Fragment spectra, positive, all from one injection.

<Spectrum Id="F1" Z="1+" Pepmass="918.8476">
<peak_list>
<Peak m_z="67.0550" rel="29" label="C5H7+"/>
<Peak m_z="69.0706" rel="35" label="C5H9+"/>
<Peak m_z="71.0863" rel="28" label="C5H11+"/>
<Peak m_z="81.0705" rel="56" label="C6H9+"/>
<Peak m_z="83.0862" rel="52" label="C6H11+"/>
<Peak m_z="85.1018" rel="19" label="C6H13+"/>
<Peak m_z="95.0861" rel="74" label="C7H11+"/>
<Peak m_z="97.1017" rel="50" label="C7H13+"/>
<Peak m_z="109.1016" rel="47" label="C8H13+"/>
<Peak m_z="111.1172" rel="25" label="C8H15+"/>
<Peak m_z="121.1015" rel="27"/>
<Peak m_z="123.1171" rel="25"/>
<Peak m_z="135.1170" rel="27"/>
<Peak m_z="149.1326" rel="14"/>
<Peak m_z="265.2527" rel="26" label="C18H33O+"/>
<Peak m_z="591.5353" rel="46" label="C38H71O4+"/>
<Peak m_z="603.5353" rel="20" label="C39H71O4+"/>
<Peak m_z="605.5504" rel="35"/>
<Peak m_z="617.5508" rel="31" label="C40H73O4+"/>
<Peak m_z="619.5662" rel="100" label="C40H75O4+"/>
<Peak m_z="631.5663" rel="32" label="C41H75O4+"/>
<Peak m_z="645.5817" rel="15"/>
</peak_list>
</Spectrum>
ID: triacylglycerol; TG 55:2; C58H108O6; [M+NH4]+. RT 1380 s. CE 27.5.

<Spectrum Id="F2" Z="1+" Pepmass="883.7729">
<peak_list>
<Peak m_z="67.0546" rel="2" label="C5H7+"/>
<Peak m_z="69.0702" rel="3" label="C5H9+"/>
<Peak m_z="71.0858" rel="5" label="C5H11+"/>
<Peak m_z="81.0701" rel="5" label="C6H9+"/>
<Peak m_z="83.0857" rel="4" label="C6H11+"/>
<Peak m_z="85.1013" rel="4" label="C6H13+"/>
<Peak m_z="95.0861" rel="7" label="C7H11+"/>
<Peak m_z="97.1017" rel="4" label="C7H13+"/>
<Peak m_z="109.1016" rel="5" label="C8H13+"/>
<Peak m_z="111.1172" rel="2" label="C8H15+"/>
<Peak m_z="121.1015" rel="2"/>
<Peak m_z="123.1171" rel="2"/>
<Peak m_z="135.1170" rel="2"/>
<Peak m_z="239.2371" rel="2" label="C16H31O+"/>
<Peak m_z="265.2529" rel="3" label="C18H33O+"/>
<Peak m_z="577.5197" rel="14"/>
<Peak m_z="579.5353" rel="12"/>
<Peak m_z="599.5016" rel="16" label="C37H68NaO4+"/>
<Peak m_z="601.5172" rel="10" label="C37H70NaO4+"/>
<Peak m_z="605.5509" rel="12"/>
<Peak m_z="627.5329" rel="14" label="C39H72NaO4+"/>
<Peak m_z="883.7736" rel="100" label="C55H104NaO6+ precursor"/>
</peak_list>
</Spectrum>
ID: Likely formula C55H104O6 ([M+Na]+, ion C55H104NaO6+). Likely class: Glycerolipids. Confidence 0.93. RT 1382 s. CE 27.5.

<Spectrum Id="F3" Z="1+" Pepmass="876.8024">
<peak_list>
<Peak m_z="67.0550" rel="15" label="C5H7+"/>
<Peak m_z="69.0706" rel="19" label="C5H9+"/>
<Peak m_z="71.0863" rel="15" label="C5H11+"/>
<Peak m_z="81.0705" rel="27" label="C6H9+"/>
<Peak m_z="83.0862" rel="26" label="C6H11+"/>
<Peak m_z="85.1018" rel="12" label="C6H13+"/>
<Peak m_z="95.0861" rel="36" label="C7H11+"/>
<Peak m_z="97.1017" rel="20" label="C7H13+"/>
<Peak m_z="107.0860" rel="4" label="C8H11+"/>
<Peak m_z="109.1016" rel="23" label="C8H13+"/>
<Peak m_z="111.1173" rel="10" label="C8H15+"/>
<Peak m_z="121.1015" rel="15"/>
<Peak m_z="123.1172" rel="11"/>
<Peak m_z="135.1171" rel="17"/>
<Peak m_z="137.1327" rel="6" label="C10H17+"/>
<Peak m_z="149.1327" rel="8"/>
<Peak m_z="151.1483" rel="4" label="C11H19+"/>
<Peak m_z="239.2372" rel="6" label="C16H31O+"/>
<Peak m_z="247.2422" rel="8" label="C18H31+"/>
<Peak m_z="265.2528" rel="21" label="C18H33O+"/>
<Peak m_z="577.5198" rel="100" label="C37H69O4+"/>
<Peak m_z="603.5354" rel="52" label="C39H71O4+"/>
</peak_list>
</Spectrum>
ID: Lipid: TG 52:2 (C55H102O6, [M+NH4]+). RT 1380 s. CE 27.5.

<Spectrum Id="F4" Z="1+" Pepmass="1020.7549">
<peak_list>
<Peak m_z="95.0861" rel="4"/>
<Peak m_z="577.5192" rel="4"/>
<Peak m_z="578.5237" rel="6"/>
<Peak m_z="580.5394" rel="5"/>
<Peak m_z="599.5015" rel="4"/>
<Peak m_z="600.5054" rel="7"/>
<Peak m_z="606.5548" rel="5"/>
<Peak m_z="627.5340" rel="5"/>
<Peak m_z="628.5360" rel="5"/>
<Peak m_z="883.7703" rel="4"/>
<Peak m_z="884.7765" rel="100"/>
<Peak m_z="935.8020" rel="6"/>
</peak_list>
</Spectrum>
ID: Unassigned. RT 1376 s. CE 27.5.

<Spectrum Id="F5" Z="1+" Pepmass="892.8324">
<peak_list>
<Peak m_z="67.0550" rel="24" label="C5H7+"/>
<Peak m_z="69.0706" rel="29" label="C5H9+"/>
<Peak m_z="71.0862" rel="40" label="C5H11+"/>
<Peak m_z="81.0705" rel="57" label="C6H9+"/>
<Peak m_z="83.0861" rel="54" label="C6H11+"/>
<Peak m_z="85.1018" rel="31" label="C6H13+"/>
<Peak m_z="95.0860" rel="81" label="C7H11+"/>
<Peak m_z="97.1017" rel="55" label="C7H13+"/>
<Peak m_z="109.1016" rel="54" label="C8H13+"/>
<Peak m_z="111.1172" rel="26" label="C8H15+"/>
<Peak m_z="121.1015" rel="15"/>
<Peak m_z="123.1171" rel="30"/>
<Peak m_z="135.1170" rel="15"/>
<Peak m_z="137.1326" rel="17" label="C10H17+"/>
<Peak m_z="151.1482" rel="10" label="C11H19+"/>
<Peak m_z="265.2527" rel="20" label="C18H33O+"/>
<Peak m_z="565.5195" rel="21" label="C36H69O4+"/>
<Peak m_z="577.5194" rel="12" label="C37H69O4+"/>
<Peak m_z="591.5353" rel="95" label="C38H71O4+"/>
<Peak m_z="593.5510" rel="100" label="C38H73O4+"/>
<Peak m_z="605.5510" rel="85" label="C39H73O4+"/>
<Peak m_z="619.5664" rel="23" label="C40H75O4+"/>
</peak_list>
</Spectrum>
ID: triacylglycerol; TG 53:1; C56H106O6; [M+NH4]+. RT 1377 s. CE 27.5.

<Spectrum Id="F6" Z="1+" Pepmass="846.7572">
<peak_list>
<Peak m_z="67.0550" rel="37" label="C5H7+"/>
<Peak m_z="69.0706" rel="83" label="C5H9+"/>
<Peak m_z="71.0863" rel="71" label="C5H11+"/>
<Peak m_z="81.0705" rel="67" label="C6H9+"/>
<Peak m_z="83.0862" rel="100" label="C6H11+"/>
<Peak m_z="85.1018" rel="44" label="C6H13+"/>
<Peak m_z="95.0861" rel="76" label="C7H11+"/>
<Peak m_z="97.1017" rel="88" label="C7H13+"/>
<Peak m_z="109.1016" rel="48" label="C8H13+"/>
<Peak m_z="111.1173" rel="46" label="C8H15+"/>
<Peak m_z="121.1016" rel="36"/>
<Peak m_z="123.1172" rel="29"/>
<Peak m_z="135.1171" rel="31"/>
<Peak m_z="137.1327" rel="15" label="C10H17+"/>
<Peak m_z="149.1327" rel="14"/>
<Peak m_z="237.2214" rel="16" label="C16H29O+"/>
<Peak m_z="265.2528" rel="17" label="C18H33O+"/>
<Peak m_z="547.4729" rel="65" label="C35H63O4+"/>
<Peak m_z="549.4886" rel="44" label="C35H65O4+"/>
<Peak m_z="573.4879" rel="27" label="C37H65O4+"/>
<Peak m_z="575.5041" rel="66" label="C37H67O4+"/>
<Peak m_z="601.5190" rel="16"/>
</peak_list>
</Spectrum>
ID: Level 3: TG 50:3 | C53H96O6 | [M+NH4]+. Only the total of carbons and double bonds is known. RT 1378 s. CE 27.5.

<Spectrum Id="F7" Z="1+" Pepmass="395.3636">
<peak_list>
<Peak m_z="89.0603" rel="3"/>
<Peak m_z="96.9622" rel="3"/>
<Peak m_z="96.9658" rel="4"/>
<Peak m_z="197.2015" rel="39" label="C12H25N2+"/>
<Peak m_z="377.3531" rel="60" label="C24H45N2O+ (loss of H2O)"/>
<Peak m_z="395.3637" rel="100" label="C24H47N2O2+ precursor"/>
</peak_list>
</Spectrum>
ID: Ion formula probably C24H47N2O2+. Confidence 0.78. RT 1379 s. CE 27.5.

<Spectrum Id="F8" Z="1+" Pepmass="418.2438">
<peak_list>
<Peak m_z="55.0551" rel="5" label="C4H7+"/>
<Peak m_z="96.9627" rel="5"/>
<Peak m_z="101.0603" rel="7" label="C5H9O2+"/>
<Peak m_z="111.0445" rel="12" label="C6H7O2+"/>
<Peak m_z="129.0549" rel="36" label="C6H9O3+"/>
<Peak m_z="147.0654" rel="31" label="C6H11O4+"/>
<Peak m_z="171.1018" rel="9" label="C9H15O3+"/>
<Peak m_z="183.1018" rel="26" label="C10H15O3+"/>
<Peak m_z="189.1125" rel="4" label="C9H17O4+"/>
<Peak m_z="201.1124" rel="100" label="C10H17O4+"/>
<Peak m_z="255.1592" rel="7" label="C14H23O4+"/>
<Peak m_z="329.1595" rel="4"/>
<Peak m_z="401.2173" rel="6" label="C20H33O8+ (loss of NH3)"/>
</peak_list>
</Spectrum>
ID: The ion is C20H36NO8+. Confidence 1.00. RT 1376 s. CE 27.5.

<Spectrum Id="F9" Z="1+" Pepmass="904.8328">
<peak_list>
<Peak m_z="67.0550" rel="22" label="C5H7+"/>
<Peak m_z="69.0706" rel="20" label="C5H9+"/>
<Peak m_z="71.0863" rel="24" label="C5H11+"/>
<Peak m_z="81.0705" rel="39" label="C6H9+"/>
<Peak m_z="83.0862" rel="28" label="C6H11+"/>
<Peak m_z="85.1018" rel="19" label="C6H13+"/>
<Peak m_z="95.0861" rel="50" label="C7H11+"/>
<Peak m_z="97.1017" rel="28" label="C7H13+"/>
<Peak m_z="109.1016" rel="31" label="C8H13+"/>
<Peak m_z="111.1173" rel="16" label="C8H15+"/>
<Peak m_z="121.1015" rel="17"/>
<Peak m_z="123.1172" rel="18"/>
<Peak m_z="135.1171" rel="16"/>
<Peak m_z="137.1327" rel="8" label="C10H17+"/>
<Peak m_z="149.1327" rel="9"/>
<Peak m_z="247.2423" rel="7" label="C18H31+"/>
<Peak m_z="265.2529" rel="20" label="C18H33O+"/>
<Peak m_z="267.2684" rel="9" label="C18H35O+"/>
<Peak m_z="603.5357" rel="100" label="C39H71O4+"/>
<Peak m_z="605.5512" rel="91" label="C39H73O4+"/>
<Peak m_z="607.5667" rel="29" label="C39H75O4+"/>
<Peak m_z="631.5667" rel="8" label="C41H75O4+"/>
</peak_list>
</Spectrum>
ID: Lipid: TG 54:2 (C57H106O6, [M+NH4]+). RT 1385 s. CE 27.5.

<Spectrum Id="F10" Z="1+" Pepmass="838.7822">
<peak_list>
<Peak m_z="67.0551" rel="12" label="C5H7+"/>
<Peak m_z="69.0707" rel="15" label="C5H9+"/>
<Peak m_z="71.0863" rel="57" label="C5H11+"/>
<Peak m_z="81.0706" rel="34" label="C6H9+"/>
<Peak m_z="83.0862" rel="30" label="C6H11+"/>
<Peak m_z="85.1019" rel="42" label="C6H13+"/>
<Peak m_z="95.0861" rel="53" label="C7H11+"/>
<Peak m_z="97.1017" rel="25" label="C7H13+"/>
<Peak m_z="99.1174" rel="5" label="C7H15+"/>
<Peak m_z="109.1016" rel="35" label="C8H13+"/>
<Peak m_z="111.1173" rel="12" label="C8H15+"/>
<Peak m_z="123.1172" rel="20"/>
<Peak m_z="125.1328" rel="5" label="C9H17+"/>
<Peak m_z="137.1327" rel="11" label="C10H17+"/>
<Peak m_z="151.1483" rel="5" label="C11H19+"/>
<Peak m_z="239.2371" rel="13" label="C16H31O+"/>
<Peak m_z="523.4727" rel="5" label="C33H63O4+"/>
<Peak m_z="537.4884" rel="42" label="C34H65O4+"/>
<Peak m_z="551.5042" rel="47" label="C35H67O4+"/>
<Peak m_z="565.5197" rel="100" label="C36H69O4+"/>
<Peak m_z="579.5345" rel="25"/>
<Peak m_z="593.5515" rel="6" label="C38H73O4+"/>
</peak_list>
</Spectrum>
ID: Likely formula C52H100O6 ([M+NH4]+, ion C52H104NO6+). Confidence 0.95. RT 1379 s. CE 27.5.

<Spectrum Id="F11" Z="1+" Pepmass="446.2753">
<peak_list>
<Peak m_z="55.0550" rel="21" label="C4H7+"/>
<Peak m_z="71.0499" rel="11" label="C4H7O+"/>
<Peak m_z="83.0862" rel="46" label="C6H11+"/>
<Peak m_z="101.0603" rel="18" label="C5H9O2+"/>
<Peak m_z="111.0445" rel="40" label="C6H7O2+"/>
<Peak m_z="129.0549" rel="100" label="C6H9O3+"/>
<Peak m_z="141.0912" rel="13" label="C8H13O2+"/>
<Peak m_z="147.0654" rel="76" label="C6H11O4+"/>
<Peak m_z="171.1017" rel="22" label="C9H15O3+"/>
<Peak m_z="183.1019" rel="32" label="C10H15O3+"/>
<Peak m_z="189.1124" rel="9" label="C9H17O4+"/>
<Peak m_z="201.1123" rel="51" label="C10H17O4+"/>
<Peak m_z="211.1331" rel="67" label="C12H19O3+"/>
<Peak m_z="229.1437" rel="60" label="C12H21O4+"/>
<Peak m_z="271.1901" rel="13"/>
<Peak m_z="283.1905" rel="22" label="C16H27O4+"/>
<Peak m_z="289.2008" rel="9"/>
<Peak m_z="301.2016" rel="5" label="C16H29O5+"/>
<Peak m_z="339.1808" rel="12"/>
<Peak m_z="357.1912" rel="7" label="C18H29O7+ (loss of C4H11NO)"/>
<Peak m_z="411.2381" rel="5" label="C22H35O7+ (loss of H2O + NH3)"/>
<Peak m_z="429.2492" rel="9" label="C22H37O8+ (loss of NH3)"/>
</peak_list>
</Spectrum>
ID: Likely formula C22H36O8 ([M+NH4]+, ion C22H40NO8+). Confidence 0.92. RT 1379 s. CE 27.5.
Chance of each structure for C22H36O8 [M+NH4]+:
- O=C1CCCCC(=O)OCCCCOC(=O)CCCCC(=O)OCCCCCCO1 (in silico) (0.09)
- CC1(C)COC(=O)CCCCC(=O)OCC(C)(C)COC(=O)CCCCC(=O)OC1 (0.04)
- O=C1CCCCCCC(=O)OCCCCOC(=O)CCCCC(=O)OCCCCO1 (in silico) (0.03)
- something else (0.84)

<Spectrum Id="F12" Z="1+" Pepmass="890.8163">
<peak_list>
<Peak m_z="67.0550" rel="22" label="C5H7+"/>
<Peak m_z="69.0706" rel="26" label="C5H9+"/>
<Peak m_z="71.0862" rel="24" label="C5H11+"/>
<Peak m_z="81.0705" rel="66" label="C6H9+"/>
<Peak m_z="83.0862" rel="43" label="C6H11+"/>
<Peak m_z="85.1018" rel="19" label="C6H13+"/>
<Peak m_z="95.0861" rel="77" label="C7H11+"/>
<Peak m_z="97.1017" rel="47" label="C7H13+"/>
<Peak m_z="109.1016" rel="43" label="C8H13+"/>
<Peak m_z="111.1172" rel="22" label="C8H15+"/>
<Peak m_z="121.1015" rel="15"/>
<Peak m_z="123.1171" rel="28"/>
<Peak m_z="135.1170" rel="17"/>
<Peak m_z="137.1326" rel="26" label="C10H17+"/>
<Peak m_z="149.1326" rel="9"/>
<Peak m_z="151.1483" rel="14" label="C11H19+"/>
<Peak m_z="265.2528" rel="17" label="C18H33O+"/>
<Peak m_z="563.5041" rel="28" label="C36H67O4+"/>
<Peak m_z="589.5198" rel="81" label="C38H69O4+"/>
<Peak m_z="591.5353" rel="100" label="C38H71O4+"/>
<Peak m_z="605.5510" rel="73" label="C39H73O4+"/>
<Peak m_z="617.5511" rel="27" label="C40H73O4+"/>
</peak_list>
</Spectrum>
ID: triacylglycerol; TG 53:2; C56H104O6; [M+NH4]+. Sum composition; the individual chains are not resolved. RT 1383 s. CE 27.5.

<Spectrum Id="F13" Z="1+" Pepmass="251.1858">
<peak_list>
<Peak m_z="57.0344" rel="9" label="C3H5O+"/>
<Peak m_z="57.0707" rel="12" label="C4H9+"/>
<Peak m_z="59.0500" rel="100" label="C3H7O+"/>
<Peak m_z="69.0706" rel="5" label="C5H9+"/>
<Peak m_z="75.0447" rel="5" label="C3H7O2+"/>
<Peak m_z="81.0705" rel="5" label="C6H9+"/>
<Peak m_z="83.0862" rel="11" label="C6H11+"/>
<Peak m_z="89.0603" rel="58" label="C4H9O2+"/>
<Peak m_z="95.0497" rel="6" label="C6H7O+"/>
<Peak m_z="95.0861" rel="6" label="C7H11+"/>
<Peak m_z="98.9847" rel="48"/>
<Peak m_z="101.0966" rel="44" label="C6H13O+"/>
<Peak m_z="117.0914" rel="15" label="C6H13O2+"/>
<Peak m_z="119.1069" rel="6" label="C6H15O2+"/>
<Peak m_z="121.1016" rel="6"/>
<Peak m_z="133.0862" rel="14" label="C6H13O3+"/>
<Peak m_z="137.0961" rel="6" label="C9H13O+"/>
<Peak m_z="145.1224" rel="5" label="C8H17O2+"/>
<Peak m_z="149.1175" rel="11"/>
<Peak m_z="153.0701" rel="11"/>
<Peak m_z="159.0419" rel="14"/>
<Peak m_z="233.0363" rel="9"/>
</peak_list>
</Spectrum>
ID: Likely formula C12H26O5 ([M+H]+, ion C12H27O5+). Confidence 0.98. RT 1376 s. CE 27.5.

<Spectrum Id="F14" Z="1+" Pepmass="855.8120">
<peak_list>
<Peak m_z="67.0550" rel="19" label="C5H7+"/>
<Peak m_z="69.0706" rel="20" label="C5H9+"/>
<Peak m_z="71.0863" rel="80" label="C5H11+"/>
<Peak m_z="72.0896" rel="22"/>
<Peak m_z="81.0705" rel="45" label="C6H9+"/>
<Peak m_z="82.0739" rel="15"/>
<Peak m_z="83.0862" rel="42" label="C6H11+"/>
<Peak m_z="84.0895" rel="15"/>
<Peak m_z="85.1018" rel="55" label="C6H13+"/>
<Peak m_z="86.1051" rel="17"/>
<Peak m_z="95.0861" rel="71" label="C7H11+"/>
<Peak m_z="96.0894" rel="26"/>
<Peak m_z="97.1017" rel="34" label="C7H13+"/>
<Peak m_z="109.1016" rel="46" label="C8H13+"/>
<Peak m_z="110.1049" rel="20"/>
<Peak m_z="123.1171" rel="25"/>
<Peak m_z="552.5074" rel="40"/>
<Peak m_z="553.5107" rel="70"/>
<Peak m_z="554.5136" rel="51"/>
<Peak m_z="580.5386" rel="45"/>
<Peak m_z="581.5419" rel="100"/>
<Peak m_z="582.5449" rel="82"/>
</peak_list>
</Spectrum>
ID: The ion is C52H107N2O6+. This ion alone may not settle the call. Confidence 0.97. RT 1383 s. CE 27.5.

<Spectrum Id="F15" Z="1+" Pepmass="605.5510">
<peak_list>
<Peak m_z="55.0551" rel="14" label="C4H7+"/>
<Peak m_z="57.0707" rel="78" label="C4H9+"/>
<Peak m_z="67.0550" rel="41" label="C5H7+"/>
<Peak m_z="69.0707" rel="55" label="C5H9+"/>
<Peak m_z="71.0863" rel="72" label="C5H11+"/>
<Peak m_z="81.0706" rel="73" label="C6H9+"/>
<Peak m_z="83.0862" rel="67" label="C6H11+"/>
<Peak m_z="85.1018" rel="49" label="C6H13+"/>
<Peak m_z="93.0704" rel="10" label="C7H9+"/>
<Peak m_z="95.0861" rel="100" label="C7H11+"/>
<Peak m_z="97.1017" rel="59" label="C7H13+"/>
<Peak m_z="107.0860" rel="11" label="C8H11+"/>
<Peak m_z="109.1016" rel="57" label="C8H13+"/>
<Peak m_z="111.1172" rel="27" label="C8H15+"/>
<Peak m_z="121.1015" rel="29"/>
<Peak m_z="123.1171" rel="28"/>
<Peak m_z="135.1170" rel="27"/>
<Peak m_z="137.1326" rel="11" label="C10H17+"/>
<Peak m_z="149.1327" rel="13"/>
<Peak m_z="247.2423" rel="8" label="C18H31+"/>
<Peak m_z="265.2528" rel="14" label="C18H33O+"/>
<Peak m_z="605.5509" rel="53" label="C39H73O4+ precursor"/>
</peak_list>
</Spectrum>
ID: The ion is C39H73O4+. Likely class: Glycerolipids. Confidence 1.00. RT 1384 s. CE 27.5.

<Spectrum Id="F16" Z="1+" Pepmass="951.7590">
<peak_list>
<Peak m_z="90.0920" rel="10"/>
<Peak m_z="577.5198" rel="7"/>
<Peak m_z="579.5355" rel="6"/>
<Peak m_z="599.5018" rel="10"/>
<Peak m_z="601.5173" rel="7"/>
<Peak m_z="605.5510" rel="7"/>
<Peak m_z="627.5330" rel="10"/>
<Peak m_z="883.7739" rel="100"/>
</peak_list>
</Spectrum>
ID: No confident match or formula. RT 1378 s. CE 27.5.

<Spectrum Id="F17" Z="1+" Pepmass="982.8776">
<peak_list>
<Peak m_z="69.0707" rel="30" label="C5H9+"/>
<Peak m_z="71.0863" rel="34" label="C5H11+"/>
<Peak m_z="81.0706" rel="87" label="C6H9+"/>
<Peak m_z="83.0862" rel="49" label="C6H11+"/>
<Peak m_z="85.1018" rel="27" label="C6H13+"/>
<Peak m_z="91.0548" rel="18" label="C7H7+"/>
<Peak m_z="93.0704" rel="25" label="C7H9+"/>
<Peak m_z="95.0861" rel="100" label="C7H11+"/>
<Peak m_z="97.1017" rel="44" label="C7H13+"/>
<Peak m_z="105.0703" rel="22" label="C8H9+"/>
<Peak m_z="107.0860" rel="25" label="C8H11+"/>
<Peak m_z="109.1016" rel="56" label="C8H13+"/>
<Peak m_z="111.1173" rel="23" label="C8H15+"/>
<Peak m_z="120.9875" rel="20"/>
<Peak m_z="121.1015" rel="46"/>
<Peak m_z="123.1171" rel="26"/>
<Peak m_z="133.1014" rel="17" label="C10H13+"/>
<Peak m_z="135.1170" rel="34"/>
<Peak m_z="605.5510" rel="32" label="C39H73O4+"/>
<Peak m_z="633.5821" rel="45" label="C41H77O4+"/>
<Peak m_z="681.5823" rel="27" label="C45H77O4+"/>
<Peak m_z="683.5977" rel="31" label="C45H79O4+"/>
</peak_list>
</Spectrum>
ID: [M+NH4]+ of TG 60:5, C63H112O6 (rule-based lipid annotation). RT 1378 s. CE 27.5.

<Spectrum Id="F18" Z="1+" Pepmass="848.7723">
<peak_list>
<Peak m_z="67.0550" rel="27" label="C5H7+"/>
<Peak m_z="69.0706" rel="35" label="C5H9+"/>
<Peak m_z="71.0863" rel="36" label="C5H11+"/>
<Peak m_z="81.0705" rel="56" label="C6H9+"/>
<Peak m_z="83.0862" rel="50" label="C6H11+"/>
<Peak m_z="85.1018" rel="26" label="C6H13+"/>
<Peak m_z="95.0861" rel="74" label="C7H11+"/>
<Peak m_z="97.1017" rel="39" label="C7H13+"/>
<Peak m_z="109.1016" rel="44" label="C8H13+"/>
<Peak m_z="111.1173" rel="21" label="C8H15+"/>
<Peak m_z="121.1015" rel="29"/>
<Peak m_z="123.1172" rel="26"/>
<Peak m_z="135.1171" rel="29"/>
<Peak m_z="137.1327" rel="14" label="C10H17+"/>
<Peak m_z="149.1327" rel="13"/>
<Peak m_z="237.2215" rel="13" label="C16H29O+"/>
<Peak m_z="265.2528" rel="24" label="C18H33O+"/>
<Peak m_z="549.4886" rel="100" label="C35H65O4+"/>
<Peak m_z="575.5041" rel="71" label="C37H67O4+"/>
<Peak m_z="577.5197" rel="72" label="C37H69O4+"/>
<Peak m_z="591.5350" rel="19" label="C38H71O4+"/>
<Peak m_z="603.5355" rel="18" label="C39H71O4+"/>
</peak_list>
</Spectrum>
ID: Level 3: TG 50:2 | C53H98O6 | [M+NH4]+. RT 1384 s. CE 27.5.

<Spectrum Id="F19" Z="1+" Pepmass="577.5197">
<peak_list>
<Peak m_z="55.0551" rel="12" label="C4H7+"/>
<Peak m_z="57.0707" rel="71" label="C4H9+"/>
<Peak m_z="67.0550" rel="41" label="C5H7+"/>
<Peak m_z="69.0706" rel="51" label="C5H9+"/>
<Peak m_z="71.0863" rel="66" label="C5H11+"/>
<Peak m_z="81.0705" rel="72" label="C6H9+"/>
<Peak m_z="83.0861" rel="73" label="C6H11+"/>
<Peak m_z="85.1018" rel="47" label="C6H13+"/>
<Peak m_z="93.0704" rel="10" label="C7H9+"/>
<Peak m_z="95.0861" rel="100" label="C7H11+"/>
<Peak m_z="97.1017" rel="50" label="C7H13+"/>
<Peak m_z="107.0859" rel="11" label="C8H11+"/>
<Peak m_z="109.1016" rel="57" label="C8H13+"/>
<Peak m_z="111.1172" rel="19" label="C8H15+"/>
<Peak m_z="121.1015" rel="28"/>
<Peak m_z="123.1171" rel="24"/>
<Peak m_z="135.1170" rel="27"/>
<Peak m_z="137.1326" rel="11" label="C10H17+"/>
<Peak m_z="149.1326" rel="11"/>
<Peak m_z="247.2422" rel="8" label="C18H31+"/>
<Peak m_z="265.2527" rel="14" label="C18H33O+"/>
<Peak m_z="577.5195" rel="51" label="C37H69O4+ precursor"/>
</peak_list>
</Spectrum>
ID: The ion is C37H69O4+. Confidence 1.00. RT 1384 s. CE 27.5.

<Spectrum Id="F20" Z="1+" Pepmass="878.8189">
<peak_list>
<Peak m_z="67.0551" rel="26" label="C5H7+"/>
<Peak m_z="69.0707" rel="30" label="C5H9+"/>
<Peak m_z="71.0863" rel="54" label="C5H11+"/>
<Peak m_z="81.0706" rel="49" label="C6H9+"/>
<Peak m_z="83.0862" rel="51" label="C6H11+"/>
<Peak m_z="85.1018" rel="39" label="C6H13+"/>
<Peak m_z="95.0861" rel="75" label="C7H11+"/>
<Peak m_z="97.1017" rel="43" label="C7H13+"/>
<Peak m_z="109.1016" rel="48" label="C8H13+"/>
<Peak m_z="111.1172" rel="22" label="C8H15+"/>
<Peak m_z="121.1015" rel="18"/>
<Peak m_z="123.1171" rel="26"/>
<Peak m_z="135.1171" rel="17"/>
<Peak m_z="137.1327" rel="14" label="C10H17+"/>
<Peak m_z="149.1327" rel="8"/>
<Peak m_z="239.2372" rel="16" label="C16H31O+"/>
<Peak m_z="247.2423" rel="9" label="C18H31+"/>
<Peak m_z="265.2529" rel="23" label="C18H33O+"/>
<Peak m_z="267.2685" rel="10" label="C18H35O+"/>
<Peak m_z="577.5199" rel="100" label="C37H69O4+"/>
<Peak m_z="579.5356" rel="92" label="C37H71O4+"/>
<Peak m_z="605.5513" rel="92" label="C39H73O4+"/>
</peak_list>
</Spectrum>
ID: [M+NH4]+ of TG 52:1, C55H104O6 (rule-based lipid annotation). Sum composition; the individual chains are not resolved. RT 1380 s. CE 27.5.

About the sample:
Organism: Homo sapiens
Mass spectrometer: Thermo Q Exactive Orbitrap
Study design: Lipid composition of human white adipose tissue from abdominal and gluteal depots was compared in paired samples from healthy donors. Lipids were separated by three-phase extraction into neutral (hexane) and polar (acetonitrile) phases and analysed by LC-MS/MS.
Extract: hexane phase (neutral lipids)
Clinical group: healthy
Material: adipose tissue
This injection: chromatography: Reversed phase; Thermo Accucore C18 (150 x 2.1mm,2.6um); sample source: Gluteal WAT
Project: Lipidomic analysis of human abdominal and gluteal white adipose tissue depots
